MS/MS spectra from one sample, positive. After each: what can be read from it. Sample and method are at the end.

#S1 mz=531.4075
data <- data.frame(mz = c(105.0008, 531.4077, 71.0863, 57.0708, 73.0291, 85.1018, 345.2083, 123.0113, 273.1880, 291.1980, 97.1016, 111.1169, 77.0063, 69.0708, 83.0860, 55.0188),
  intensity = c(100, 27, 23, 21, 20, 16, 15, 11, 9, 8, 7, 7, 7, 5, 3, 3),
  assignment = c("C3H5O2S+", "C30H59O5S+ (precursor)", "C5H11+", NA, "C3H5O2+", "C6H13+", NA, "C3H7O3S+", NA, "C18H27O3+", "C7H13+", "C8H15+", "C2H5OS+", NA, "C6H11+", NA))
Annotation: [M+H]+ of C30H58O5S; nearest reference CCCCCCCCCCCCOC(=O)CCSCCC(=O)OCCCCCCC(O)CCCCC, or a close isomer. Branching and double-bond position are not determined by this spectrum. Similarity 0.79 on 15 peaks. It comes off at 461 s.

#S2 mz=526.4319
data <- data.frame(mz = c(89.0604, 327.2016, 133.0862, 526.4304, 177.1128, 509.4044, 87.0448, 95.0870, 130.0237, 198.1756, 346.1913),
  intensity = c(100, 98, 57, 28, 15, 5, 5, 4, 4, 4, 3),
  assignment = c(NA, "C14H31O8+", NA, "C27H60NO8+ (precursor)", NA, NA, "C4H7O2+", NA, NA, NA, NA))
Annotation: C27H60NO8+; most likely C27H56O8 as [M+NH4]+. No structure assigned. Class: Organooxygen compounds. Confidence 0.98. It comes off at 458 s.
Structure candidates for C27H56O8 [M+NH4]+, most likely first: CCCCCCCCCCCCCOCCOCCOCCOCCOCCOCCOCCO (0.19); CCCCCCCCCCCC(C)OCCOCCOCCOCCOCCOCCOCCO (in silico) (0.10); something else (0.71)

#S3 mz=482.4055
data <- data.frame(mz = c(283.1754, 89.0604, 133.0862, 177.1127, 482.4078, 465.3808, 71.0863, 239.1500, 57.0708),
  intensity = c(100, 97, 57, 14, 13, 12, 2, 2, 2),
  assignment = c("C12H27O7+", NA, NA, NA, "C25H56NO7+ (precursor)", "C25H53O7+ (loss of NH3)", NA, NA, NA))
Annotation: C25H56NO7+; most likely C25H52O7 as [M+NH4]+. No structure assigned. Confidence 0.92. It comes off at 459 s.
Structure candidates for C25H52O7 [M+NH4]+, most likely first: CCCCCCCCCCCCCOCCOCCOCCOCCOCCOCCO (0.28); CCCCCCCCCCCC(C)OCCOCCOCCOCCOCCOCCO (in silico) (0.06); something else (0.66)

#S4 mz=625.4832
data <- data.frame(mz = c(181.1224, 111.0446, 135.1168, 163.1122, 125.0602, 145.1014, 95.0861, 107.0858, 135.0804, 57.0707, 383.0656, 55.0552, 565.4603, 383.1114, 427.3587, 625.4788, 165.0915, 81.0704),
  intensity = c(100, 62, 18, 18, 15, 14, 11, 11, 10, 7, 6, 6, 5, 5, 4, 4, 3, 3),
  assignment = c("C11H17O2+", "C6H7O2+", "C10H15+", "C11H15O+", "C7H9O2+", "C11H13+", "C7H11+", "C8H11+", "C9H11O+", "C4H9+", NA, "C4H7+", NA, NA, NA, "C40H65O5+ (precursor)", NA, NA))
Annotation: The ion is C40H65O5+. Class: Prenol lipids. Confidence 0.96. It comes off at 458 s.

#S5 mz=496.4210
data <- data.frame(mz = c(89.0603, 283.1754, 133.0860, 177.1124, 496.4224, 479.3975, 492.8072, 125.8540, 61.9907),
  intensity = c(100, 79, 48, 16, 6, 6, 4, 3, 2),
  assignment = c(NA, "C12H27O7+", NA, NA, "C26H58NO7+ (precursor)", "C26H55O7+ (loss of NH3)", NA, NA, NA))
Annotation: C26H58NO7+; most likely C26H54O7 as [M+NH4]+. No structure assigned. Confidence 0.91. It comes off at 457 s.
Structure candidates for C26H54O7 [M+NH4]+, most likely first: 3,6,9,12,15,18-Hexaoxadotriacontan-1-ol, CCCCCCCCCCCCCCOCCOCCOCCOCCOCCOCCO (0.30); CCCCCCCCCCCCC(C)OCCOCCOCCOCCOCCOCCO (in silico) (0.07); something else (0.63)

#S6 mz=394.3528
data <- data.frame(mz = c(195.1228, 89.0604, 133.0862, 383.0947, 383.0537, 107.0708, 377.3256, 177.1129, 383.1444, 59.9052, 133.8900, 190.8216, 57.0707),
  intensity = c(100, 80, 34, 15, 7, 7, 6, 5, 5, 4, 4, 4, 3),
  assignment = c("C8H19O5+", NA, NA, NA, NA, "C4H11O3+", NA, NA, NA, NA, NA, NA, NA))
Annotation: C21H48NO5+; most likely C21H44O5 as [M+NH4]+. No structure assigned. Confidence 0.96. It comes off at 457 s.
Structure candidates for C21H44O5 [M+NH4]+, most likely first: 2-[2-[2-(2-tridecoxyethoxy)ethoxy]ethoxy]ethanol, CCCCCCCCCCCCCOCCOCCOCCOCCO (0.13); 2-[2-[2-(2-tridecan-7-yloxyethoxy)ethoxy]ethoxy]ethanol, CCCCCCC(CCCCCC)OCCOCCOCCOCCO (0.06); CCCCCCCCCCCC(C)OCCOCCOCCOCCO (in silico) (0.04); something else (0.77)

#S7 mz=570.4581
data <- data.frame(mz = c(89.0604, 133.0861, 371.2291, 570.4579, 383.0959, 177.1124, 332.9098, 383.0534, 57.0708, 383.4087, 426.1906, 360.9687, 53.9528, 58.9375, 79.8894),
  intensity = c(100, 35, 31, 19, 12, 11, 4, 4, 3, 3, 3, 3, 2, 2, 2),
  assignment = c("C4H9O2+", "C6H13O3+", "C16H35O9+", "C29H64NO9+ (precursor)", NA, "C8H17O4+", NA, NA, NA, NA, NA, NA, NA, NA, NA))
Annotation: C29H64NO9+; most likely C29H60O9 as [M+NH4]+. No structure assigned. Confidence 0.93. It comes off at 460 s.
Structure candidates for C29H60O9 [M+NH4]+, most likely first: CCCCCCCCCCCC(C)OCCOCCOCCOCCOCCOCCOCCOCCO (0.26); CCCCCCCCCCCCCOCCOCCOCCOCCOCCOCCOCCOCCO (0.14); CCCCCCCCCCC(CC)OCCOCCOCCOCCOCCOCCOCCOCCO (in silico) (0.04); CCCCCCC(CCCCCC)OCCOCCOCCOCCOCCOCCOCCOCCO (in silico) (0.03); something else (0.53)

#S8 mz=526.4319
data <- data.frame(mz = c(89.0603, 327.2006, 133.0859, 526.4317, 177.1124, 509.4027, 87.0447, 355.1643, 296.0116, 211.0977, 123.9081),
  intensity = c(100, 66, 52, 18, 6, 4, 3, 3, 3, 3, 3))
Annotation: C27H60NO8+; most likely C27H56O8 as [M+NH4]+. No structure assigned. Confidence 0.98. It comes off at 461 s.
Structure candidates for C27H56O8 [M+NH4]+, most likely first: CCCCCCCCCCCCCOCCOCCOCCOCCOCCOCCOCCO (0.19); CCCCCCCCCCCC(C)OCCOCCOCCOCCOCCOCCOCCO (in silico) (0.10); something else (0.71)

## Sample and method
Organism: Bagassa guianensis
Acquired on: Q Exactive
Preparation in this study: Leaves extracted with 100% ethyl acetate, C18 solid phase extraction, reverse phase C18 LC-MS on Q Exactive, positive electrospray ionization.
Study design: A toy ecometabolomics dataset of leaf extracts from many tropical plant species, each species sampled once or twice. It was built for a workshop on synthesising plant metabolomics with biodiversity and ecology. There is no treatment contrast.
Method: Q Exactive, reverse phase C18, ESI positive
Material: leaves
Extract: ethyl acetate (100%)
Study: sdiv ecometabolomics toydataset
Keywords: ecometabolomics
